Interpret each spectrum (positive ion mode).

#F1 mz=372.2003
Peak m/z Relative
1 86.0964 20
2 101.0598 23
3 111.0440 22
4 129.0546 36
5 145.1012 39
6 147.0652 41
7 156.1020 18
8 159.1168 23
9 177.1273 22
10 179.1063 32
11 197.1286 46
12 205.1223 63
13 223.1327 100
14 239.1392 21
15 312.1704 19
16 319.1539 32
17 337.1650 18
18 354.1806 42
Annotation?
The ion is C18H30NO7+. It comes off at 243 s.
Annotated peaks: 101.0598 C5H9O2+; 111.0440 C6H7O2+; 129.0546 C6H9O3+; 145.1012 C11H13+; 147.0652 C6H11O4+; 156.1020 C8H14NO2+; 159.1168 C12H15+; 177.1273 C12H17O+ (loss of C6H13NO6); 179.1063 C11H15O2+ (loss of C7H15NO5); 205.1223 C13H17O2+ (loss of C5H13NO5); 223.1327 C13H19O3+ (loss of C5H11NO4); 319.1539 C18H23O5+ (loss of 2 H2O + NH3); 337.1650 C18H25O6+ (loss of H2O + NH3)

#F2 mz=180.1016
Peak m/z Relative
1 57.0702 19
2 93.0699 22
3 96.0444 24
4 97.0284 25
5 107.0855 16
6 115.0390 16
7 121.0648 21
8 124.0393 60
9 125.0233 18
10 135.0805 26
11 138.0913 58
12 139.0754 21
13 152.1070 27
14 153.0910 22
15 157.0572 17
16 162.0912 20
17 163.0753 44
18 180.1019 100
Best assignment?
Tentative composition C10H14NO2+. It comes off at 245 s.
Annotated peaks: 57.0702 C4H9+ (loss of C6H5NO2); 93.0699 C7H9+ (loss of C3H5NO2); 96.0444 C5H6NO+ (loss of C5H8O); 97.0284 C5H5O2+ (loss of C5H9N); 107.0855 C8H11+ (loss of C2H3NO2); 121.0648 C8H9O+ (loss of C2H5NO); 124.0393 C6H6NO2+ (loss of C4H8); 135.0805 C9H11O+ (loss of CH3NO); 138.0913 C8H12NO+ (loss of C2H2O); 139.0754 C8H11O2+ (loss of C2H3N); 152.1070 C9H14NO+ (loss of CO); 153.0910 C9H13O2+ (loss of HCN); 162.0912 C10H12NO+ (loss of H2O); 163.0753 C10H11O2+ (loss of NH3); 180.1019 C10H14NO2+ (precursor)

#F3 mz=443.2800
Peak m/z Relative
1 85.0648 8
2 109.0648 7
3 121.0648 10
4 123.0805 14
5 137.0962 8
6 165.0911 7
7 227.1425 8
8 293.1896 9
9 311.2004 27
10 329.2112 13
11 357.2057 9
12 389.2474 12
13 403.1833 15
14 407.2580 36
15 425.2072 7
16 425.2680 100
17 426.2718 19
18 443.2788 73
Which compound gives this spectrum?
The ion is C27H39O5+. It comes off at 246 s.
Annotated peaks: 85.0648 C5H9O+; 109.0648 C7H9O+; 121.0648 C8H9O+; 123.0805 C8H11O+; 137.0962 C9H13O+; 165.0911 C10H13O2+; 227.1425 C16H19O+; 293.1896 C21H25O+ (loss of C6H14O4); 311.2004 C21H27O2+ (loss of C6H12O3); 329.2112 C21H29O3+ (loss of C6H10O2); 357.2057 C22H29O4+ (loss of C5H10O); 389.2474 C27H33O2+ (loss of 3 H2O); 407.2580 C27H35O3+ (loss of 2 H2O); 425.2680 C27H37O4+ (loss of H2O); 443.2788 C27H39O5+ (precursor)

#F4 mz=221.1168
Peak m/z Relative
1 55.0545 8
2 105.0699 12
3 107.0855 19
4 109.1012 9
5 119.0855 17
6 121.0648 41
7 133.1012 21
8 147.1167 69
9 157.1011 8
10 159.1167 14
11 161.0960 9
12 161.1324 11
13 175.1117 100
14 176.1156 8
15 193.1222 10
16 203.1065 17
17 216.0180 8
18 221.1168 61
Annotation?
C13H17O3+; most likely C13H16O3 as [M+H]+. No structure assigned. It comes off at 248 s.
Annotated peaks: 55.0545 C4H7+ (loss of C9H10O3); 105.0699 C8H9+ (loss of C5H8O3); 107.0855 C8H11+ (loss of C5H6O3); 109.1012 C8H13+ (loss of C5H4O3); 119.0855 C9H11+ (loss of C4H6O3); 121.0648 C8H9O+ (loss of C5H8O2); 133.1012 C10H13+ (loss of C3H4O3); 147.1167 C11H15+ (loss of C2H2O3); 157.1011 C12H13+ (loss of CH2O2 + H2O); 159.1167 C12H15+ (loss of CH2O3); 161.0960 C11H13O+ (loss of C2H4O2); 175.1117 C12H15O+ (loss of CH2O2); 193.1222 C12H17O2+ (loss of CO); 203.1065 C13H15O2+ (loss of H2O); 221.1168 C13H17O3+ (precursor)

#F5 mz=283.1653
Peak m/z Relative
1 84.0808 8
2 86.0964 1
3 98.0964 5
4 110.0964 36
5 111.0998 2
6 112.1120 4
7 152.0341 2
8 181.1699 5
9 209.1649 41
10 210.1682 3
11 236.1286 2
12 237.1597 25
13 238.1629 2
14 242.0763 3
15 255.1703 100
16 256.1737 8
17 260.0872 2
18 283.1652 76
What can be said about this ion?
C14H23N2O4+; most likely C14H22N2O4 as [M+H]+. No structure assigned. Likely class: Carboxylic acids and derivatives. It comes off at 248 s.
Annotated peaks: 84.0808 C5H10N+ (loss of C9H13NO4); 98.0964 C6H12N+ (loss of C8H11NO4); 110.0964 C7H12N+ (loss of C7H11NO4); 112.1120 C7H14N+ (loss of C7H9NO4); 181.1699 C11H21N2+ (loss of C3H2O4); 209.1649 C12H21N2O+ (loss of C2H2O3); 237.1597 C13H21N2O2+ (loss of CH2O2); 255.1703 C13H23N2O3+ (loss of CO); 283.1652 C14H23N2O4+ (precursor)

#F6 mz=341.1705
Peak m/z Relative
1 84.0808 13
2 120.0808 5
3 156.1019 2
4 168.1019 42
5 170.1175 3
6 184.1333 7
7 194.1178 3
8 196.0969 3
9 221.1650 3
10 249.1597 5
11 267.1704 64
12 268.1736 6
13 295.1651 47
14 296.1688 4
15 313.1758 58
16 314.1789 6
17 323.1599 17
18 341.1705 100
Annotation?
C16H25N2O6+; most likely C16H24N2O6 as [M+H]+. No structure assigned. It comes off at 249 s.
Annotated peaks: 84.0808 C5H10N+; 120.0808 C8H10N+; 168.1019 C9H14NO2+ (loss of C7H11NO4); 170.1175 C9H16NO2+ (loss of C7H9NO4); 184.1333 C10H18NO2+ (loss of C6H7NO4); 194.1178 C11H16NO2+ (loss of C5H9NO4); 196.0969 C10H14NO3+ (loss of C6H11NO3); 221.1650 C13H21N2O+ (loss of C3H4O5); 249.1597 C14H21N2O2+ (loss of C2H4O4); 267.1704 C14H23N2O3+ (loss of C2H2O3); 295.1651 C15H23N2O4+ (loss of CH2O2); 313.1758 C15H25N2O5+ (loss of CO); 323.1599 C16H23N2O5+ (loss of H2O); 341.1705 C16H25N2O6+ (precursor)

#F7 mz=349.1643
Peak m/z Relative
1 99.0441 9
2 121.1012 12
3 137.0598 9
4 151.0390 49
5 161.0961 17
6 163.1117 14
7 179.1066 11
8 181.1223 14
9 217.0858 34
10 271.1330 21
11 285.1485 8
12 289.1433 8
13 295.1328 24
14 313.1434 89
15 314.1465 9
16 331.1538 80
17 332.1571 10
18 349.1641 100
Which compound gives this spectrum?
C19H25O6+; most likely C19H24O6 as [M+H]+. No structure assigned. It comes off at 251 s.
Annotated peaks: 99.0441 C5H7O2+; 121.1012 C9H13+; 137.0598 C8H9O2+; 151.0390 C8H7O3+ (loss of C11H18O3); 161.0961 C11H13O+ (loss of C8H12O5); 163.1117 C11H15O+ (loss of C8H10O5); 179.1066 C11H15O2+ (loss of C8H10O4); 181.1223 C11H17O2+ (loss of C8H8O4); 217.0858 C13H13O3+ (loss of C6H12O3); 271.1330 C17H19O3+ (loss of C2H6O3); 285.1485 C18H21O3+ (loss of CH2O2 + H2O); 289.1433 C17H21O4+ (loss of C2H4O2); 295.1328 C19H19O3+ (loss of 3 H2O); 313.1434 C19H21O4+ (loss of 2 H2O); 331.1538 C19H23O5+ (loss of H2O); 349.1641 C19H25O6+ (precursor)

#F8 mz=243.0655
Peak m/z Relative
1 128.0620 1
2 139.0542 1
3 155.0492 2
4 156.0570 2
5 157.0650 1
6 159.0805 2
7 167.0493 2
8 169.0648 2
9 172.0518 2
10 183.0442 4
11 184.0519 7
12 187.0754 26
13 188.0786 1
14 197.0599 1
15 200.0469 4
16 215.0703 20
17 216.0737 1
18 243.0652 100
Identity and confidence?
The ion is C14H11O4+. It comes off at 253 s.
Annotated peaks: 139.0542 C11H7+ (loss of C3H4O4); 155.0492 C11H7O+ (loss of C3H4O3); 157.0650 C11H9O+ (loss of C3H2O3); 159.0805 C11H11O+ (loss of C3O3); 167.0493 C12H7O+ (loss of C2H4O3); 169.0648 C12H9O+ (loss of C2H2O3); 183.0442 C12H7O2+ (loss of C2H4O2); 184.0519 C12H8O2+•; 187.0754 C12H11O2+ (loss of C2O2); 197.0599 C13H9O2+ (loss of CH2O2); 200.0469 C12H8O3+•; 215.0703 C13H11O3+ (loss of CO); 243.0652 C14H11O4+ (precursor)

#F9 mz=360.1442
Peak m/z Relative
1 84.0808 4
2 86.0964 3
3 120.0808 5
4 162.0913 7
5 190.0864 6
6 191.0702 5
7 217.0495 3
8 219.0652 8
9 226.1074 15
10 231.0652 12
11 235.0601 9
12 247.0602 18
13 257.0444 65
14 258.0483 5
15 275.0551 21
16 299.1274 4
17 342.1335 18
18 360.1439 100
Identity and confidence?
C19H22NO6+; most likely C19H21NO6 as [M+H]+. No structure assigned. It comes off at 254 s.
Annotated peaks: 84.0808 C5H10N+; 86.0964 C5H12N+; 120.0808 C8H10N+; 162.0913 C10H12NO+ (loss of C9H10O5); 190.0864 C11H12NO2+ (loss of C8H10O4); 191.0702 C11H11O3+ (loss of C8H11NO3); 217.0495 C12H9O4+ (loss of C7H13NO2); 219.0652 C12H11O4+ (loss of C7H11NO2); 226.1074 C11H16NO4+ (loss of C8H6O2); 231.0652 C13H11O4+ (loss of C6H11NO2); 235.0601 C12H11O5+ (loss of C7H11NO); 247.0602 C13H11O5+ (loss of C6H11NO); 257.0444 C14H9O5+ (loss of C5H13NO); 275.0551 C14H11O6+ (loss of C5H11N); 299.1274 C18H19O4+ (loss of CH3NO2); 342.1335 C19H20NO5+ (loss of H2O); 360.1439 C19H22NO6+ (precursor)

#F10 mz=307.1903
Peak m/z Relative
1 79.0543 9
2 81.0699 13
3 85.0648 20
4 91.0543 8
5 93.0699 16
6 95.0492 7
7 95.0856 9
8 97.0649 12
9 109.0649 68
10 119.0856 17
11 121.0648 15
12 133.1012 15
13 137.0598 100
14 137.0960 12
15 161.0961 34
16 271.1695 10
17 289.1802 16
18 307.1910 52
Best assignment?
The ion is C18H27O4+. It comes off at 254 s.
Annotated peaks: 79.0543 C6H7+; 81.0699 C6H9+; 85.0648 C5H9O+; 91.0543 C7H7+; 93.0699 C7H9+; 95.0492 C6H7O+; 95.0856 C7H11+; 97.0649 C6H9O+; 109.0649 C7H9O+ (loss of C11H18O3); 119.0856 C9H11+ (loss of C9H16O4); 121.0648 C8H9O+ (loss of C10H18O3); 133.1012 C10H13+ (loss of C8H14O4); 137.0598 C8H9O2+ (loss of C10H18O2); 137.0960 C9H13O+ (loss of C9H14O3); 161.0961 C11H13O+ (loss of C7H14O3); 271.1695 C18H23O2+ (loss of 2 H2O); 289.1802 C18H25O3+ (loss of H2O); 307.1910 C18H27O4+ (precursor)

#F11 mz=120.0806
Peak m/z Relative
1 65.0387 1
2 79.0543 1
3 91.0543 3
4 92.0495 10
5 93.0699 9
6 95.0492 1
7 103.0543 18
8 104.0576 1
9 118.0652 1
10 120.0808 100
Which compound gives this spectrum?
The ion is C8H10N+. It comes off at 255 s.
Annotated peaks: 65.0387 C5H5+ (loss of C3H5N); 91.0543 C7H7+ (loss of CH3N); 92.0495 C6H6N+ (loss of C2H4); 93.0699 C7H9+ (loss of HCN); 103.0543 C8H7+ (loss of NH3); 120.0808 C8H10N+ (precursor)

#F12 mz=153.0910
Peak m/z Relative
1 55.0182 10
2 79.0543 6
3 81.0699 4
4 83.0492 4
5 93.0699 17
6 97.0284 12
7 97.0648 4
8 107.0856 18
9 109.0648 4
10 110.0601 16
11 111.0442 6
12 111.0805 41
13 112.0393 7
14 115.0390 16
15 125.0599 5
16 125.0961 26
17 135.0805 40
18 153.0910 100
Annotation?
The ion is C9H13O2+. It comes off at 255 s.
Annotated peaks: 55.0182 C3H3O+ (loss of C6H10O); 79.0543 C6H7+ (loss of C3H6O2); 81.0699 C6H9+ (loss of C3H4O2); 83.0492 C5H7O+ (loss of C4H6O); 93.0699 C7H9+ (loss of C2H4O2); 97.0284 C5H5O2+ (loss of C4H8); 97.0648 C6H9O+ (loss of C3H4O); 107.0856 C8H11+ (loss of CH2O2); 109.0648 C7H9O+ (loss of C2H4O); 111.0442 C6H7O2+ (loss of C3H6); 111.0805 C7H11O+ (loss of C2H2O); 125.0599 C7H9O2+ (loss of C2H4); 125.0961 C8H13O+ (loss of CO); 135.0805 C9H11O+ (loss of H2O); 153.0910 C9H13O2+ (precursor)

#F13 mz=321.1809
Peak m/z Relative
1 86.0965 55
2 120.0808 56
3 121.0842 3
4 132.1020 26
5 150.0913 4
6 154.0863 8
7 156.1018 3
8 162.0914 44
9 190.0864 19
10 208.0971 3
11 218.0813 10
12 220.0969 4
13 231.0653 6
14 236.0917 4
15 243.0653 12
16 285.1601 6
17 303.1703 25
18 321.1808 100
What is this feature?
The ion is C17H25N2O4+. It comes off at 256 s.
Annotated peaks: 86.0965 C5H12N+; 120.0808 C8H10N+; 132.1020 C6H14NO2+ (loss of C11H11NO2); 150.0913 C9H12NO+ (loss of C8H13NO3); 154.0863 C8H12NO2+ (loss of C9H13NO2); 156.1018 C8H14NO2+ (loss of C9H11NO2); 162.0914 C10H12NO+ (loss of C7H13NO3); 190.0864 C11H12NO2+ (loss of C6H13NO2); 208.0971 C11H14NO3+ (loss of C6H11NO); 218.0813 C12H12NO3+ (loss of C5H13NO); 220.0969 C12H14NO3+ (loss of C5H11NO); 236.0917 C12H14NO4+ (loss of C5H11N); 285.1601 C17H21N2O2+ (loss of 2 H2O); 303.1703 C17H23N2O3+ (loss of H2O); 321.1808 C17H25N2O4+ (precursor)

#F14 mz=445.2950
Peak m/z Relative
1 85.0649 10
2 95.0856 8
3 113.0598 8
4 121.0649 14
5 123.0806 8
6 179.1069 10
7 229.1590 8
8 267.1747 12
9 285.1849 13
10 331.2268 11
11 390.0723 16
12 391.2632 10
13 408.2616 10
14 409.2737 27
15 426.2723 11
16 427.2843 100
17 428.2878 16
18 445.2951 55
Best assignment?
C27H41O5+; most likely C27H40O5 as [M+H]+. No structure assigned. It comes off at 257 s.
Annotated peaks: 85.0649 C5H9O+; 95.0856 C7H11+; 113.0598 C6H9O2+; 121.0649 C8H9O+; 123.0806 C8H11O+; 179.1069 C11H15O2+; 229.1590 C16H21O+; 267.1747 C19H23O+ (loss of C8H18O4); 285.1849 C19H25O2+ (loss of C8H16O3); 331.2268 C21H31O3+ (loss of C6H10O2); 391.2632 C27H35O2+ (loss of 3 H2O); 409.2737 C27H37O3+ (loss of 2 H2O); 427.2843 C27H39O4+ (loss of H2O); 445.2951 C27H41O5+ (precursor)

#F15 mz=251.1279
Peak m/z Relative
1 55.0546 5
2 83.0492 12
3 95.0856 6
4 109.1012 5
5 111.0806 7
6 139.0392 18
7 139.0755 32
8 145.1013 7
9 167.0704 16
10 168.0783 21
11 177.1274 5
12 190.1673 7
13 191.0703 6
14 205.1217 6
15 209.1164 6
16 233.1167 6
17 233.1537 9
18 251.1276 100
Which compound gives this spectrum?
C14H19O4+; most likely C14H18O4 as [M+H]+. No structure assigned. It comes off at 258 s.
Annotated peaks: 55.0546 C4H7+ (loss of C10H12O4); 83.0492 C5H7O+ (loss of C9H12O3); 95.0856 C7H11+ (loss of C7H8O4); 109.1012 C8H13+ (loss of C6H6O4); 111.0806 C7H11O+ (loss of C7H8O3); 139.0392 C7H7O3+ (loss of C7H12O); 139.0755 C8H11O2+ (loss of C6H8O2); 145.1013 C11H13+ (loss of C3H6O4); 167.0704 C9H11O3+ (loss of C5H8O); 168.0783 C9H12O3+•; 177.1274 C12H17O+ (loss of C2H2O3); 191.0703 C11H11O3+ (loss of C3H8O); 205.1217 C13H17O2+ (loss of CH2O2); 209.1164 C12H17O3+ (loss of C2H2O); 233.1167 C14H17O3+ (loss of H2O); 251.1276 C14H19O4+ (precursor)

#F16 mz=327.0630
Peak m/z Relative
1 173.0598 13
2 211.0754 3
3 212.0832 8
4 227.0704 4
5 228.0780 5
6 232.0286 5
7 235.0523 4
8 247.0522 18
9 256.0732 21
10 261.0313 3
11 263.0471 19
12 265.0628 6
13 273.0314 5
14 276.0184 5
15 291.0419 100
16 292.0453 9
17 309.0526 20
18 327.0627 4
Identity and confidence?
C15H16ClO6+; most likely C15H15ClO6 as [M+H]+. No structure assigned. It comes off at 259 s.
Annotated peaks: 173.0598 C11H9O2+ (loss of C4H7ClO4); 227.0704 C14H11O3+ (loss of CH5ClO3); 235.0523 C13H12ClO2+ (loss of C2H4O4); 247.0522 C14H12ClO2+ (loss of CH4O4); 256.0732 C15H12O4+•; 263.0471 C14H12ClO3+ (loss of CH2O2 + H2O); 265.0628 C14H14ClO3+ (loss of CH2O3); 273.0314 C15H10ClO3+ (loss of 3 H2O); 291.0419 C15H12ClO4+ (loss of 2 H2O); 309.0526 C15H14ClO5+ (loss of H2O); 327.0627 C15H16ClO6+ (precursor)

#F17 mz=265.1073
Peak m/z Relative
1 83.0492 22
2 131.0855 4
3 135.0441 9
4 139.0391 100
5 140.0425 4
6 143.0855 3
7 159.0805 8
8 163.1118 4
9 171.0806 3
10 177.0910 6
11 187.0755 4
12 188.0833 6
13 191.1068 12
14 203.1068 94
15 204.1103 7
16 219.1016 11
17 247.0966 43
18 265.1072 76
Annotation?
The ion is C14H17O5+. It comes off at 260 s.
Annotated peaks: 83.0492 C5H7O+ (loss of C9H10O4); 131.0855 C10H11+ (loss of C4H6O5); 135.0441 C8H7O2+ (loss of C6H10O3); 139.0391 C7H7O3+ (loss of C7H10O2); 159.0805 C11H11O+ (loss of C3H6O4); 177.0910 C11H13O2+ (loss of C3H4O3); 191.1068 C12H15O2+ (loss of C2H2O3); 203.1068 C13H15O2+ (loss of CH2O3); 219.1016 C13H15O3+ (loss of CH2O2); 247.0966 C14H15O4+ (loss of H2O); 265.1072 C14H17O5+ (precursor)

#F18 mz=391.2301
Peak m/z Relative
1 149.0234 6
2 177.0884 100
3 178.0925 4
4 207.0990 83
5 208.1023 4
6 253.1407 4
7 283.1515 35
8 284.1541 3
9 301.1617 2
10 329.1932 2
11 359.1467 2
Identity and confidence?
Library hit: Hexa(methoxymethyl)melamine; C15H30N6O6; [M+H]+; COCN(COC)c1nc(N(COC)COC)nc(N(COC)COC)n1. A positional isomer or stereoisomer could give the same spectrum. It comes off at 261 s.
Annotated peaks: 177.0884 C7H9N6+; 207.0990 C8H11N6O+ (loss of C7H20O5); 301.1617 C11H21N6O4+ (loss of C4H10O2); 329.1932 C13H25N6O4+ (loss of C2H6O2)

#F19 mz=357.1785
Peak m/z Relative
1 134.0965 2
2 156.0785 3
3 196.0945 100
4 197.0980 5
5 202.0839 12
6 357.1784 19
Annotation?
C18H26N2NaO4+; most likely C18H26N2O4 as [M+Na]+. No structure assigned. It comes off at 264 s.
Chance of each structure for C18H26N2O4 [M+Na]+: Simplicilliumtide H, CCC(C)C(NC(C)=O)C(=O)N(C)C(Cc1ccccc1)C(=O)O, p=28%; CC(=O)NC(CC(C)C)C(=O)N(C)C(Cc1ccccc1)C(=O)O (in silico), p=10%; CC(NC(=O)C(C)(C)C)C(=O)N(C)C(Cc1ccccc1)C(=O)O, p=6%; something else, p=56%
Annotated peaks: 196.0945 C8H15NNaO3+ (loss of C10H11NO); 202.0839 C10H13NNaO2+ (loss of C8H13NO2); 357.1784 C18H26N2NaO4+ (precursor)

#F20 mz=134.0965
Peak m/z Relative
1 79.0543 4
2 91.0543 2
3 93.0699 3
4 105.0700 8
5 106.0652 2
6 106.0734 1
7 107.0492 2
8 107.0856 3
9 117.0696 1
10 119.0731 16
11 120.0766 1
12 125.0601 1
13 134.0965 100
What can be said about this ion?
The ion is C9H12N+. Possibly formed in the source. It comes off at 265 s.
Annotated peaks: 79.0543 C6H7+ (loss of C3H5N); 91.0543 C7H7+ (loss of C2H5N); 93.0699 C7H9+ (loss of C2H3N); 105.0700 C8H9+ (loss of CH3N); 106.0652 C7H8N+ (loss of C2H4); 107.0856 C8H11+ (loss of HCN); 117.0696 C9H9+ (loss of NH3); 119.0731 C8H9N+•; 134.0965 C9H12N+ (precursor)

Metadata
Species: Alternaria
Acquired on: Q Exactive
Run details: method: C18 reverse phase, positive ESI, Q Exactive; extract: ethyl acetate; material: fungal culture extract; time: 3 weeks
Dataset: Chemical and Genetic Fungal Diversity
